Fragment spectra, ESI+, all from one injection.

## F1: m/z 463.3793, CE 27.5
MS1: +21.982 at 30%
57.0708, 372 C4H9+ | 69.0707, 151 C5H9+ | 71.0863, 373 C5H11+ | 81.0707, 103 C6H9+ | 83.0863, 151 C6H11+ | 85.1019, 275 C6H13+ | 89.0604, 98 | 95.0861, 89 C7H11+
96.9619, 119 | 96.9654, 182 | 97.1018, 114 C7H13+ | 109.0653, 102 C7H9O+ | 109.1019, 75 C8H13+ | 111.1174, 127 C8H15+ | 123.0810, 121 C8H11O+ | 125.0600, 85 C7H9O2+
127.0758, 704 C7H11O2+ | 139.0757, 999 C8H11O2+ | 151.0757, 75 C9H11O2+ | 164.9210, 143 | 167.0706, 110 C9H11O3+ | 177.0914, 176 C11H13O2+ | 319.3001, 146 C22H39O+ | 343.1323, 74
347.3311, 339 C24H43O+ | 399.3626, 89 C28H47O+ (loss of CH2O2 + H2O) | 417.3747, 240 C28H49O2+ (loss of CH2O2) | 445.3681, 260 C29H49O3+ (loss of H2O)
Composition C29H51O4+; not identified further. (p = 0.98). Observed at 366 s.

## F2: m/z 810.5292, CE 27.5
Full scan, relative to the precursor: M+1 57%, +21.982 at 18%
57.0708, 280 C4H9+ | 67.0551, 265 C5H7+ | 69.0707, 152 C5H9+ | 71.0864, 258 C5H11+ | 79.0550, 107 C6H7+ | 81.0707, 344 C6H9+ | 83.0863, 189 C6H11+ | 85.1018, 241 C6H13+
86.0972, 118 C5H12N+ | 91.0548, 155 C7H7+ | 93.0706, 246 C7H9+ | 95.0862, 429 C7H11+ | 97.1019, 185 C7H13+ | 105.0705, 190 C8H9+ | 109.1017, 293 C8H13+ | 117.0705, 117 C9H9+
119.0860, 152 C9H11+ | 121.1017, 130 C9H13+ | 123.1172, 138 C9H15+ | 131.0860, 162 C10H11+ | 133.1016, 139 C10H13+ | 184.0738, 999 C5H15NO4P+ | 185.0774, 147 | 186.0784, 105
207.9986, 191 | 313.2741, 142 C19H37O3+ | 341.3059, 432 C21H41O3+ | 625.5201, 782
Ion C44H77NO10P+, likely [M+H]+ of C44H76NO10P; structure open. Likely class: Glycerophospholipids. (p = 0.97). Observed at 531 s.

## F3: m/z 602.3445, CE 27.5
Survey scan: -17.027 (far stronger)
57.0707, 45 C4H9+ | 89.0604, 126 | 96.9646, 116 | 107.0498, 53 C7H7O+ | 133.0863, 76 | 141.0662, 154 C6H9N2O2+ | 159.0768, 999 C6H11N2O3+ | 307.1294, 864 C15H19N2O5+
325.1398, 86 C15H21N2O6+ | 363.1911, 62 | 455.1819, 62 | 473.1927, 53 C24H29N2O8+
Ion C32H48N3O8+, likely [M+NH4]+ of C32H44N2O8; structure open. Likely class: Carboxylic acids and derivatives. (p = 0.97). Observed at 210 s.

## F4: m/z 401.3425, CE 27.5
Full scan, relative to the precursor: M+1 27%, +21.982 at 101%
69.0706, 167 C5H9+ | 71.0864, 211 C5H11+ | 80.9485, 320 | 81.0706, 291 C6H9+ | 95.0861, 311 C7H11+ | 96.9648, 312 | 97.0654, 999 C6H9O+ | 97.1018, 220 C7H13+
101.0604, 259 C5H9O2+ | 109.1018, 198 C8H13+ | 111.0446, 319 C6H7O2+ | 111.1174, 162 C8H15+ | 123.1171, 195 C9H15+ | 128.9536, 235 | 129.0550, 867 | 147.0654, 473
149.0959, 191 C10H13O+ | 164.9211, 244 | 177.1278, 731 C12H17O+ | 180.8945, 234 | 183.1019, 299 | 201.1129, 937 | 229.1587, 199 C16H21O+ | 271.2062, 184 C19H27O+
343.1320, 675 | 365.3215, 172 C27H41+ (loss of 2 H2O) | 383.3317, 895 C27H43O+ (loss of H2O) | 401.3417, 546 C27H45O2+ precursor
Ion C27H45O2+, likely [M+H]+ of C27H44O2; structure open. Likely class: Steroids and steroid derivatives. (p = 0.94). Observed at 333 s.
Structure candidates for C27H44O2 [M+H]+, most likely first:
  7-alpha-hydroxy-4-cholesten-3-one, CC(C)CCCC(C)C1CCC2C3C(O)CC4=CC(=O)CCC4(C)C3CCC12C, p=0.18
  CC(C)CCCC(C)C1CCC2C3C(O)CC4=CCC(=O)CC4(C)C3CCC12C, p=0.10
  CC(C)CCCC(C)C1CC(O)C2C3CC=C4CC(=O)CCC4(C)C3CCC12C, p=0.08
  CC(C)CCCC(C)C1CCC2C3CC(O)C4=CC(O)=CCC4(C)C3CCC12C, p=0.06
  not listed, p=0.58

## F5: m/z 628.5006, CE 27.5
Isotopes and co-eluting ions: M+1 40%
69.0707, 50 C5H9+ | 87.0447, 49 C4H7O2+ | 87.0811, 42 C5H11O+ | 89.0604, 999 C4H9O2+ | 107.0708, 85 C4H11O3+ | 133.0863, 934 C6H13O3+ | 149.1176, 187 C7H17O3+ | 177.1126, 183 C8H17O4+
288.9228, 60 | 313.2747, 59 C19H37O3+
Ion C32H70NO10+, likely [M+NH4]+ of C32H66O10; structure open. Likely class: Organooxygen compounds. (p = 0.82). Observed at 220 s.
Structure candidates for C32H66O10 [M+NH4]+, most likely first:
  CCCCCCCCCCCCCCOCCOCCOCCOCCOCCOCCOCCOCCOCCO, p=0.46
  not listed, p=0.54

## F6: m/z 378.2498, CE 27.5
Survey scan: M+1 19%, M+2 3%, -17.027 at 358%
57.0709, 63 C4H9+ | 89.0605, 73 C4H9O2+ | 96.9640, 82 | 129.0186, 826 C5H5O4+ | 157.0134, 102 C6H5O5+ | 164.9211, 71 | 185.0813, 999 C9H13O4+ | 230.2483, 205 C14H32NO+
231.2517, 382 | 245.1388, 163 C12H21O5+ | 255.2330, 69 C16H31O2+ | 259.1552, 56 C13H23O5+
Composition C18H36NO7+; not identified further. Likely class: Carboxylic acids and derivatives. (p = 0.92). Observed at 227 s.

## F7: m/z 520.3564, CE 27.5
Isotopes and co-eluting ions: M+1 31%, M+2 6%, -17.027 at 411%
57.0707, 73 C4H9+ | 87.9576, 63 | 89.0604, 393 | 95.0862, 67 C7H11+ | 96.9627, 149 | 96.9656, 145 | 97.1020, 76 C7H13+ | 105.0341, 135 C7H5O+
133.0864, 261 | 164.9210, 94 | 165.1313, 74 | 166.8880, 71 | 190.7956, 68 | 216.1231, 80 | 221.0816, 227 | 248.8828, 110
264.2697, 83 C18H34N+ | 303.3020, 69 | 307.1099, 120 C16H20O4P+ | 335.1418, 133 C18H24O4P+ | 363.1721, 231 | 381.3007, 156 | 391.2040, 999 C22H32O4P+ | 447.2673, 457 C26H40O4P+ (loss of C4H11N)
503.3293, 107 C30H48O4P+ (loss of NH3)
Composition C30H51NO4P+; not identified further. Another ion of the same compound would help confirm this. (p = 0.95). Observed at 396 s.

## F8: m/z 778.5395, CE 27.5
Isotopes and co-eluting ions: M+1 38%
86.0971, 58 C5H12N+ | 184.0738, 999 C5H15NO4P+
Level 3: PC 36:6 | C44H76NO8P | [M+H]+. Observed at 464 s.

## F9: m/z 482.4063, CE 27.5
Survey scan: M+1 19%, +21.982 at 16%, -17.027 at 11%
57.0708, 85 C4H9+ | 66.0643, 115 | 66.0663, 198 | 71.0863, 112 C5H11+ | 80.9485, 44 | 85.1019, 68 C6H13+ | 87.0448, 58 C4H7O2+ | 89.0604, 999
90.9774, 74 | 96.9631, 132 | 107.0710, 116 C4H11O3+ | 133.0863, 865 | 135.0036, 41 | 149.1175, 175 C7H17O3+ | 159.0828, 42 | 164.9211, 53
177.1125, 193 | 226.2173, 50 C14H28NO+ | 227.2011, 42 C14H27O2+ | 227.2214, 54 | 239.1496, 61 C10H23O6+ | 254.2473, 70 | 254.2694, 42 | 255.2516, 101
283.1758, 252 C12H27O7+ | 288.9225, 72 | 410.4270, 46
Ion C25H56NO7+, likely [M+NH4]+ of C25H52O7; structure open. (p = 0.90). Observed at 536 s.
Structure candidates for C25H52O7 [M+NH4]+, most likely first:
  CCCCCCCCCCCCCOCCOCCOCCOCCOCCOCCO, p=0.12
  CCCCCCCCCCCC(C)OCCOCCOCCOCCOCCOCCO (in silico), p=0.06
  not listed, p=0.82

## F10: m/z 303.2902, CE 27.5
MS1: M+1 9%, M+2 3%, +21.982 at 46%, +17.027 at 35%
57.0039, 51 | 57.0708, 772 C4H9+ | 59.0500, 66 C3H7O+ | 69.0707, 210 C5H9+ | 71.0864, 772 C5H11+ | 75.8973, 59 | 82.9456, 67 | 85.1019, 466 C6H13+
87.0811, 139 C5H11O+ | 89.0604, 999 | 90.9773, 94 | 96.9635, 300 | 99.1171, 54 C7H15+ | 107.0708, 812 C4H11O3+ | 149.1176, 98 C7H17O3+ | 164.9210, 208
166.9169, 282 | 167.1281, 111 | 182.1035, 58 | 211.9662, 55 | 227.2771, 58 | 245.2941, 55 | 266.0515, 58 | 286.2557, 60
291.9490, 57
Ion C18H39O3+, likely [M+H]+ of C18H38O3; structure open. Likely class: Organooxygen compounds. (p = 0.97). Observed at 291 s.
Structure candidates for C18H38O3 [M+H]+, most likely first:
  2-(2-tetradecoxyethoxy)ethanol, CCCCCCCCCCCCCCOCCOCCO, p=0.49
  not listed, p=0.51

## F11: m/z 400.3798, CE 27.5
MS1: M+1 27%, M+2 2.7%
311.2949, 999 C20H39O2+ (loss of C4H11NO) | 400.3787, 136 C24H50NO3+ precursor
Composition C24H50NO3+; not identified further. (p = 0.96). Observed at 255 s.

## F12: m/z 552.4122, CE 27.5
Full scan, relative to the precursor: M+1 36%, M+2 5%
57.0708, 98 C4H9+ | 69.0707, 81 C5H9+ | 71.0863, 63 C5H11+ | 83.0863, 148 C6H11+ | 85.1019, 54 C6H13+ | 89.0604, 498 C4H9O2+ | 93.0705, 60 C7H9+ | 95.0862, 135 C7H11+
96.9627, 59 | 102.0919, 58 | 107.0708, 62 C4H11O3+ | 107.0861, 191 C8H11+ | 109.1017, 131 C8H13+ | 121.1017, 197 C9H13+ | 123.1171, 49 C9H15+ | 133.0863, 523 C6H13O3+
135.1172, 999 C10H15+ | 149.1176, 60 C7H17O3+ | 149.1328, 144 C11H17+ | 151.0968, 73 C6H15O4+ | 153.1279, 73 C10H17O+ | 177.1127, 139 C8H17O4+ | 191.1799, 296 C14H23+ | 195.1233, 122 C8H19O5+
209.1903, 40 C14H25O+ | 239.1496, 175 C10H23O6+ | 283.1759, 79 C12H27O7+ | 327.2021, 66 C14H31O8+
Ion formula probably C28H58NO9+. (p = 0.64). Observed at 312 s.

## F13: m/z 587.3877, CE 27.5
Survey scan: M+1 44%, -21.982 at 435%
61.0849, 16 | 89.0605, 27 | 95.0861, 15 C7H11+ | 96.9620, 31 | 96.9650, 27 | 97.1017, 17 C7H13+ | 105.0705, 16 C8H9+ | 116.9190, 17
121.1021, 16 C9H13+ | 133.1018, 16 C10H13+ | 160.0863, 20 | 164.9213, 26 | 194.1835, 14 | 214.7842, 13 | 224.0201, 16 | 239.9619, 15
294.2616, 14 | 315.2763, 15 | 352.0755, 14 | 382.9256, 16 | 449.2821, 93 C31H38NaO+ | 481.3089, 22 C32H42NaO2+ | 495.3243, 73 C33H44NaO2+ (loss of C7H8) | 587.3876, 999 C40H52NaO2+ precursor
Ion C40H52NaO2+, likely [M+Na]+ of C40H52O2; structure open. Likely class: Prenol lipids. Another ion of the same compound would help confirm this. (p = 0.90). Observed at 330 s.

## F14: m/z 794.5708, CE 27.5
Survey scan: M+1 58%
86.0971, 62 C5H12N+ | 184.0738, 999 C5H15NO4P+
Composition C45H81NO8P+; not identified further. Likely class: Glycerophospholipids. (p = 1.00). Observed at 550 s.

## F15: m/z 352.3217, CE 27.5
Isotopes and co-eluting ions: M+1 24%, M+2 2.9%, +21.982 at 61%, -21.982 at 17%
57.0708, 173 C4H9+ | 67.0551, 448 C5H7+ | 69.0707, 145 C5H9+ | 71.0863, 184 C5H11+ | 81.0193, 69 | 81.0706, 932 C6H9+ | 83.0862, 216 C6H11+ | 95.0862, 999 C7H11+
97.1018, 141 C7H13+ | 107.0862, 59 C8H11+ | 109.1018, 632 C8H13+ | 111.1174, 79 C8H15+ | 121.1017, 146 C9H13+ | 123.1173, 484 C9H15+ | 133.1015, 53 C10H13+ | 135.1172, 118 C10H15+
137.1328, 245 C10H17+ | 141.1277, 214 C9H17O+ | 149.1327, 75 C11H17+ | 151.1485, 82 C11H19+ | 159.1384, 70 C9H19O2+ | 161.1329, 165 C12H17+ | 179.1434, 76 C12H19O+ | 194.1156, 53
195.1747, 93 C13H23O+ | 251.2014, 57 C16H27O2+ | 317.2847, 165 C22H37O+ (loss of H2O + NH3) | 335.2950, 576 C22H39O2+ (loss of NH3)
Composition C22H42NO2+; not identified further. Likely class: Fatty Acyls. (p = 1.00). Observed at 201 s.

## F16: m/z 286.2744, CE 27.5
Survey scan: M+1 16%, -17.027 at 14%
57.0707, 48 C4H9+ | 62.0610, 71 C2H8NO+ | 71.0863, 57 C5H11+ | 72.0452, 60 C3H6NO+ | 85.1019, 47 C6H13+ | 201.0549, 65 | 226.1803, 57 | 240.2687, 58 C16H34N+ (loss of CH2O2)
251.2011, 124 | 258.2798, 999 C16H36NO+ (loss of CO) | 268.2640, 403 C17H34NO+ (loss of H2O) | 286.2747, 545 C17H36NO2+ precursor
Ion C17H36NO2+, likely [M+H]+ of C17H35NO2; structure open. (p = 0.83). Observed at 218 s.

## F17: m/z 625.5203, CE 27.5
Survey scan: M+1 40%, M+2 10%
55.0551, 171 C4H7+ | 57.0708, 194 C4H9+ | 67.0551, 667 C5H7+ | 69.0707, 546 C5H9+ | 71.0863, 133 C5H11+ | 79.0549, 320 C6H7+ | 81.0706, 806 C6H9+ | 83.0862, 526 C6H11+
91.0549, 590 C7H7+ | 93.0705, 466 C7H9+ | 95.0862, 999 C7H11+ | 97.0654, 131 C6H9O+ | 97.1018, 388 C7H13+ | 105.0704, 376 C8H9+ | 107.0861, 284 C8H11+ | 109.1017, 419 C8H13+
111.1173, 162 C8H15+ | 117.0704, 146 C9H9+ | 119.0860, 426 C9H11+ | 121.1016, 486 C9H13+ | 123.1173, 148 C9H15+ | 131.0859, 164 C10H11+ | 133.1015, 323 C10H13+ | 135.1172, 356 C10H15+
147.1171, 147 C11H15+ | 203.1799, 216 C15H23+ | 265.2532, 144 C18H33O+ | 339.2900, 833 C21H39O3+
Composition C41H69O4+; not identified further. Likely class: Glycerolipids. (p = 0.99). Observed at 489 s.

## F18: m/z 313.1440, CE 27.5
57.0708, 116 C4H9+ | 59.0500, 54 C3H7O+ | 69.0707, 53 C5H9+ | 71.0864, 84 C5H11+ | 81.0707, 82 C6H9+ | 83.0863, 59 C6H11+ | 85.1018, 57 C6H13+ | 91.0549, 999 C7H7+
95.0861, 91 C7H11+ | 109.1017, 63 C8H13+ | 149.0237, 275 C8H5O3+ | 191.0709, 64 C11H11O3+ | 209.0812, 73 C11H13O4+
Composition C19H21O4+; not identified further. Likely class: Benzene and substituted derivatives. Possibly formed in the source. (p = 1.00). Observed at 539 s.

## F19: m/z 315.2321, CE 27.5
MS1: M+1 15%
69.0707, 39 C5H9+ | 81.0707, 161 C6H9+ | 93.0705, 98 C7H9+ | 96.9631, 35 | 107.0861, 71 C8H11+ | 109.1017, 87 C8H13+ | 111.0446, 23 C6H7O2+ | 121.1017, 47 C9H13+
123.0446, 18 C7H7O2+ | 123.1173, 61 C9H15+ | 135.1172, 294 C10H15+ | 139.1120, 100 C9H15O+ | 181.1228, 87 C11H17O2+ | 193.1228, 432 C12H17O2+ | 203.1281, 66 | 207.1385, 79 C13H19O2+
217.1225, 28 C14H17O2+ (loss of C7H14) | 219.1383, 26 C14H19O2+ (loss of C7H12) | 221.1541, 101 C14H21O2+ (loss of C7H10) | 231.1384, 49 C15H19O2+ (loss of C6H12) | 233.1540, 112 C15H21O2+ (loss of C6H10) | 235.1697, 117 C15H23O2+ (loss of C6H8) | 245.1543, 20 C16H21O2+ (loss of C5H10) | 247.1703, 36 C16H23O2+ (loss of C5H8)
259.1698, 224 C17H23O2+ (loss of C4H8) | 273.1850, 24 C18H25O2+ (loss of C3H6) | 297.2214, 23 C21H29O+ (loss of H2O) | 315.2325, 999 C21H31O2+ precursor
Ion C21H31O2+, likely [M+H]+ of C21H30O2; structure open. (p = 0.93). Observed at 215 s.
Structure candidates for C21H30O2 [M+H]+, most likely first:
  delta9-Tetrahydrocannabinol, CCCCCc1cc(O)c2c(c1)OC(C)(C)C1CCC(C)=CC21, p=0.20
  Cannabidiol, C=C(C)C1CCC(C)=CC1c1c(O)cc(CCCCC)cc1O, p=0.19
  Isotetrahydrocannabinol, C=C(C)C1CCC2(C)CC1c1c(O)cc(CCCCC)cc1O2, p=0.04
  C=C(C)C1CCC=C(C)C1c1c(O)cc(CCCCC)cc1O, p=0.04
  CC=CC1CCC(C)=CC1c1c(O)cc(CCCCC)cc1O, p=0.04
  not listed, p=0.49

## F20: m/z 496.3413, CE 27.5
87.0811, 48 C5H11O+ | 89.0604, 999 | 104.1076, 238 C5H14NO+ | 107.0709, 91 C4H11O3+ | 133.0863, 954 | 149.1176, 176 C7H17O3+ | 159.0829, 45 | 177.1125, 233
184.0738, 340 C5H15NO4P+ | 195.1233, 54 | 239.1497, 54 | 283.1757, 230
Composition C24H51NO7P+; not identified further. Likely class: Glycerophospholipids. (p = 0.98). Observed at 242 s.

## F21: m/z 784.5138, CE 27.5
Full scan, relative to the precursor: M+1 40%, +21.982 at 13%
57.0708, 299 C4H9+ | 67.0551, 196 C5H7+ | 69.0707, 185 C5H9+ | 71.0864, 269 C5H11+ | 79.0550, 123 C6H7+ | 81.0706, 306 C6H9+ | 83.0863, 186 C6H11+ | 85.1018, 217 C6H13+
88.0400, 87 C3H6NO2+ | 91.0549, 229 C7H7+ | 93.0706, 150 C7H9+ | 95.0861, 386 C7H11+ | 97.1018, 116 C7H13+ | 105.0705, 164 C8H9+ | 107.0863, 79 C8H11+ | 109.1016, 226 C8H13+
117.0705, 65 C9H9+ | 119.0860, 216 C9H11+ | 121.1016, 107 C9H13+ | 123.1171, 119 C9H15+ | 131.0859, 110 C10H11+ | 133.1015, 192 C10H13+ | 147.1172, 106 C11H15+ | 171.1173, 66 C13H15+
184.0738, 887 | 203.1798, 224 C15H23+ | 313.2743, 999 C19H37O3+ | 599.5048, 534 C39H67O4+
phosphatidylserine; PS 36:4; C42H74NO10P; [M+H]+. Observed at 501 s.

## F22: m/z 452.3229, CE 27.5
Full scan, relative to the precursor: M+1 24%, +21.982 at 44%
57.0707, 155 C4H9+ | 71.0864, 86 C5H11+ | 85.1017, 48 C6H13+ | 89.0604, 999 C4H9O2+ | 96.9631, 103 | 107.0708, 231 C4H11O3+ | 111.0446, 50 C6H7O2+ | 133.0863, 475 C6H13O3+
145.1226, 643 C8H17O2+ | 149.0238, 42 C8H5O3+ | 149.1176, 275 C7H17O3+ | 151.0972, 62 C6H15O4+ | 155.0706, 667 C8H11O3+ | 157.0864, 138 C8H13O3+ | 163.1332, 794 C8H19O3+ | 164.9212, 56
173.0814, 136 C8H13O4+ | 177.1128, 78 C8H17O4+ | 180.8951, 102 | 210.8493, 40 | 217.1078, 265 C10H17O5+ | 230.2482, 208 C14H32NO+ | 239.1489, 218 C10H23O6+ | 255.1598, 140
261.1344, 94 | 306.8524, 49 | 317.1968, 173
Composition C22H46NO8+; not identified further. (p = 0.99). Observed at 536 s.

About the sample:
Sample origin: Homo sapiens
Mass spectrometer: Thermo Q Exactive Orbitrap
Study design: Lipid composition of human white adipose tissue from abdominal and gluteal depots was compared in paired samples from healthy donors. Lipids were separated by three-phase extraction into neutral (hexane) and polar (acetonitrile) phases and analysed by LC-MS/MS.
Material: adipose tissue
Clinical group: healthy
Extract: acetonitrile phase (polar lipids)
Run details: chromatography: Reversed phase; Thermo Accucore C18 (150 x 2.1mm,2.6um); extraction phase: ACN
Project: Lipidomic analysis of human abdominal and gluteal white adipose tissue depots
